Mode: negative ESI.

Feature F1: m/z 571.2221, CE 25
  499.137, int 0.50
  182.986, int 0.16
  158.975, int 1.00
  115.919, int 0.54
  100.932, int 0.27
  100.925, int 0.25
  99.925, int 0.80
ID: No annotation. Observed at 58 s.

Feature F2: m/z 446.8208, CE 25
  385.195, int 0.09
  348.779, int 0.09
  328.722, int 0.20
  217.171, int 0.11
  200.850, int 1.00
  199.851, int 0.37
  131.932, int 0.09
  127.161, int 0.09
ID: Not annotated. Observed at 37 s.

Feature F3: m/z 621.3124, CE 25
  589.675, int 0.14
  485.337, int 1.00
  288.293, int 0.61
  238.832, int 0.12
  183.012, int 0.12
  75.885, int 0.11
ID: No confident match or formula. Observed at 117 s.

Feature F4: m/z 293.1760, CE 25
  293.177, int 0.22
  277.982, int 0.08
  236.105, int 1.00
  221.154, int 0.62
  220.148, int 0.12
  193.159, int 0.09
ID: Likely formula C17H26O4 ([M-H]-, ion C17H25O4-). Estimated probability 0.99. Observed at 116 s.
Annotated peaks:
293.177 = C17H25O4- (precursor)
236.105 = C13H16O4-•
221.154 = C14H21O2- (C3H4O2 lost)
193.159 = C13H21O-
Possible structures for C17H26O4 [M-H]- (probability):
5% CC(C)(C)C1=CC(O)(CCC(=O)O)C=C(C(C)(C)C)C1=O
4% CCOC(=O)C1=CC(O)(C(C)(C)C)C(=O)C(C(C)(C)C)=C1
4% CCOC(=O)c1cc(O)c(C(C)(C)C)c(C(C)(C)C)c1O (in silico)
87% something else

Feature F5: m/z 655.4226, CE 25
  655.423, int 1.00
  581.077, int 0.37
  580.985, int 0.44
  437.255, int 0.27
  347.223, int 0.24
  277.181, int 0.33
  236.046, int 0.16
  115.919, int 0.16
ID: Not annotated. Observed at 129 s.

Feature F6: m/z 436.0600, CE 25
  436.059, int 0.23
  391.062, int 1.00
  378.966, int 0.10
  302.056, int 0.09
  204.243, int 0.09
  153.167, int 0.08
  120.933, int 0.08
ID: No confident match or formula. Observed at 105 s.

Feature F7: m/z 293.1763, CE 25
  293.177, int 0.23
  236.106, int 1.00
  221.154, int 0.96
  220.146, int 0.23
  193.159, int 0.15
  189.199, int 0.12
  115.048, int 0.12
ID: Likely formula C17H26O4 ([M-H]-, ion C17H25O4-). Estimated probability 0.97. Observed at 109 s.
Annotated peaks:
293.177 = C17H25O4- (precursor)
236.106 = C13H16O4-•
221.154 = C14H21O2- (C3H4O2 lost)
220.146 = C14H20O2-•
193.159 = C13H21O-
Possible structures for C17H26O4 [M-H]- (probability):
36% CC(C)(C)C1=CC(O)(CCC(=O)O)C=C(C(C)(C)C)C1=O
4% CCOC(=O)C1=CC(O)(C(C)(C)C)C(=O)C(C(C)(C)C)=C1
4% (3,5-ditert-butyl-4-hydroxyphenyl) 3-hydroxypropanoate, CC(C)(C)c1cc(OC(=O)CCO)cc(C(C)(C)C)c1O
56% something else

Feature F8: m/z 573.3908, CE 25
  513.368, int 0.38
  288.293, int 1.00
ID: Unknown. Observed at 105 s.

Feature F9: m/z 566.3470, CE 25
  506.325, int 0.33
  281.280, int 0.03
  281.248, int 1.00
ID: lysophosphatidylcholine; LPC 18:1; C26H52NO7P; [M+HCOO]-. Observed at 105 s.
Annotated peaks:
506.325 = C25H49NO7P- (C2H4O2 lost)
281.248 = C18H33O2-

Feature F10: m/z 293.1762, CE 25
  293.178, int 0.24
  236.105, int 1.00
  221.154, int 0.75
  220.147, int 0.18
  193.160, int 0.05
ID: The ion is C17H25O4-. Estimated probability 1.00. Observed at 56 s.
Annotated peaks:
293.178 = C17H25O4- (precursor)
236.105 = C13H16O4-•
221.154 = C14H21O2- (C3H4O2 lost)
220.147 = C14H20O2-•
193.160 = C13H21O-

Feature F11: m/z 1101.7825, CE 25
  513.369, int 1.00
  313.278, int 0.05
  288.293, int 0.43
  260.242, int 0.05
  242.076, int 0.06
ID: Not annotated. Observed at 112 s.

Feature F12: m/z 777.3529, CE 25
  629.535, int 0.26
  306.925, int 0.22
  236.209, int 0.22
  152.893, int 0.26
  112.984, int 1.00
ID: Unknown. Observed at 118 s.

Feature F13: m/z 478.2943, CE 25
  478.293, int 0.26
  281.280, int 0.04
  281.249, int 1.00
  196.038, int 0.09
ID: Level 3: LPE 18:1 | C23H46NO7P | [M-H]-. The chain is known only by its carbons and double bonds. Observed at 118 s.
Annotated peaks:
478.293 = C23H45NO7P- (precursor)
281.249 = C18H33O2-
196.038 = C5H11NO5P-

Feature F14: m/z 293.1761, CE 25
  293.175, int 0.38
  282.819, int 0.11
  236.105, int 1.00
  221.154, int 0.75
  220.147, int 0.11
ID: Likely formula C17H26O4 ([M-H]-, ion C17H25O4-). Estimated probability 0.99. Observed at 86 s.
Annotated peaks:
293.175 = C17H25O4- (precursor)
236.105 = C13H16O4-•
221.154 = C14H21O2- (C3H4O2 lost)
220.147 = C14H20O2-•
Possible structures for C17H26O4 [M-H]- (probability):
37% CC(C)(C)C1=CC(O)(CCC(=O)O)C=C(C(C)(C)C)C1=O
4% CCOC(=O)C1=CC(O)(C(C)(C)C)C(=O)C(C(C)(C)C)=C1
4% (3,5-ditert-butyl-4-hydroxyphenyl) 3-hydroxypropanoate, CC(C)(C)c1cc(OC(=O)CCO)cc(C(C)(C)C)c1O
55% something else

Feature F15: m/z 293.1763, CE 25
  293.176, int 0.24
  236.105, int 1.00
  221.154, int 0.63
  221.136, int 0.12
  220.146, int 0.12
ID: Likely formula C17H26O4 ([M-H]-, ion C17H25O4-). Estimated probability 0.99. Observed at 102 s.
Annotated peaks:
293.176 = C17H25O4- (precursor)
236.105 = C13H16O4-•
221.154 = C14H21O2- (C3H4O2 lost)
Possible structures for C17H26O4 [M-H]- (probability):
37% CC(C)(C)C1=CC(O)(CCC(=O)O)C=C(C(C)(C)C)C1=O
4% CCOC(=O)C1=CC(O)(C(C)(C)C)C(=O)C(C(C)(C)C)=C1
4% (3,5-ditert-butyl-4-hydroxyphenyl) 3-hydroxypropanoate, CC(C)(C)c1cc(OC(=O)CCO)cc(C(C)(C)C)c1O
55% something else

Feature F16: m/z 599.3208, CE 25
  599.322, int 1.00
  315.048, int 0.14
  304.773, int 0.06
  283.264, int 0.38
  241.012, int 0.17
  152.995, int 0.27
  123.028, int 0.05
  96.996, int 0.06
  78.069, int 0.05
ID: Fragments are those of a lysophosphatidylinositol. Mass fits LPI 18:0, C27H53O12P, as [M-H]-. Observed at 118 s.
Annotated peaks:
599.322 = C27H52O12P- (precursor)
315.048 = C9H16O10P-
283.264 = C18H35O2-
241.012 = C6H10O8P-
152.995 = C3H6O5P-

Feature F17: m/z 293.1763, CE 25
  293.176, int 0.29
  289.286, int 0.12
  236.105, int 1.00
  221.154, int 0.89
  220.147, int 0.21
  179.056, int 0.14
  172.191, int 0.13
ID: Likely formula C17H26O4 ([M-H]-, ion C17H25O4-). Estimated probability 0.97. Observed at 94 s.
Annotated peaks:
293.176 = C17H25O4- (precursor)
236.105 = C13H16O4-•
221.154 = C14H21O2- (C3H4O2 lost)
220.147 = C14H20O2-•
Possible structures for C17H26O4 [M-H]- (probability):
36% CC(C)(C)C1=CC(O)(CCC(=O)O)C=C(C(C)(C)C)C1=O
4% CCOC(=O)C1=CC(O)(C(C)(C)C)C(=O)C(C(C)(C)C)=C1
4% (3,5-ditert-butyl-4-hydroxyphenyl) 3-hydroxypropanoate, CC(C)(C)c1cc(OC(=O)CCO)cc(C(C)(C)C)c1O
56% something else

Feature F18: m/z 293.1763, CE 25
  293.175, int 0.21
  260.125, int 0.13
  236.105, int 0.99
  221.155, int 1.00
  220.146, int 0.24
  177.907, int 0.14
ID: The ion is C17H25O4-. Estimated probability 0.97. Observed at 133 s.
Annotated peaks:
293.175 = C17H25O4- (precursor)
236.105 = C13H16O4-•
221.155 = C14H21O2- (C3H4O2 lost)
220.146 = C14H20O2-•

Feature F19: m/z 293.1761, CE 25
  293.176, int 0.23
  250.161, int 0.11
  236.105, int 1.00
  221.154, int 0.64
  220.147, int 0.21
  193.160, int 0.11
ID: The ion is C17H25O4-. Estimated probability 1.00. Observed at 70 s.
Annotated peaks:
293.176 = C17H25O4- (precursor)
236.105 = C13H16O4-•
221.154 = C14H21O2- (C3H4O2 lost)
220.147 = C14H20O2-•
193.160 = C13H21O-

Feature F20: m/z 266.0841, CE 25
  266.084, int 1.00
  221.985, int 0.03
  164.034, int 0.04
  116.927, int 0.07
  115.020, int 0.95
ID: No confident match or formula. Observed at 52 s.

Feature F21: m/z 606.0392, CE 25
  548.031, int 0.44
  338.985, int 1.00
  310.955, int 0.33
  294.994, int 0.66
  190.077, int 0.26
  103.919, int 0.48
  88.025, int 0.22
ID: No annotation. Observed at 110 s.

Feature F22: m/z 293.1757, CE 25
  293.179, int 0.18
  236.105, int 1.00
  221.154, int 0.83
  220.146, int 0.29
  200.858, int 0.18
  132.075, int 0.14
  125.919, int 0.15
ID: Likely formula C17H26O4 ([M-H]-, ion C17H25O4-). Estimated probability 0.96. Observed at 31 s.
Annotated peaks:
293.179 = C17H25O4- (precursor)
236.105 = C13H16O4-•
221.154 = C14H21O2- (C3H4O2 lost)
220.146 = C14H20O2-•
Possible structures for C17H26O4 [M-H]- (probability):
36% CC(C)(C)C1=CC(O)(CCC(=O)O)C=C(C(C)(C)C)C1=O
4% CCOC(=O)C1=CC(O)(C(C)(C)C)C(=O)C(C(C)(C)C)=C1
4% (3,5-ditert-butyl-4-hydroxyphenyl) 3-hydroxypropanoate, CC(C)(C)c1cc(OC(=O)CCO)cc(C(C)(C)C)c1O
56% something else

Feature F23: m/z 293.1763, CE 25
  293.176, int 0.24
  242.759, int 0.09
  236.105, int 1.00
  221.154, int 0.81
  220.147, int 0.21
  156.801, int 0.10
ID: Likely formula C17H26O4 ([M-H]-, ion C17H25O4-). Estimated probability 0.98. Observed at 124 s.
Annotated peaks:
293.176 = C17H25O4- (precursor)
236.105 = C13H16O4-•
221.154 = C14H21O2- (C3H4O2 lost)
220.147 = C14H20O2-•
Possible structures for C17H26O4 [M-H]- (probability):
37% CC(C)(C)C1=CC(O)(CCC(=O)O)C=C(C(C)(C)C)C1=O
4% CCOC(=O)C1=CC(O)(C(C)(C)C)C(=O)C(C(C)(C)C)=C1
4% (3,5-ditert-butyl-4-hydroxyphenyl) 3-hydroxypropanoate, CC(C)(C)c1cc(OC(=O)CCO)cc(C(C)(C)C)c1O
55% something else

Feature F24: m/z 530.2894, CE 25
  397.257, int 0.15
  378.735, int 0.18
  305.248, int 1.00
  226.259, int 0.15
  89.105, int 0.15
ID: Unknown. Observed at 102 s.

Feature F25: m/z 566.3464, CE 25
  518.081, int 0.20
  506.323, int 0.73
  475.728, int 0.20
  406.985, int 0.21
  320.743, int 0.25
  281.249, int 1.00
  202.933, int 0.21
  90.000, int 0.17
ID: lysophosphatidylcholine; LPC 18:1; C26H52NO7P; [M+HCOO]-. Double-bond position and branching are not determined. Observed at 122 s.
Annotated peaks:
281.249 = C18H33O2-

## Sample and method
Mass spectrometer: Thermo Q Exactive Orbitrap
This injection: run type: pooled QC; method: negative ion mode; chromatography: Reversed phase; ACQUITY UPLC CSH C18 (150 x 2.1mm,1.7um); material: Renal cancer cells (RCC4); sample source: Renal cancer cells (RCC4) Factor Value[Ion
Title: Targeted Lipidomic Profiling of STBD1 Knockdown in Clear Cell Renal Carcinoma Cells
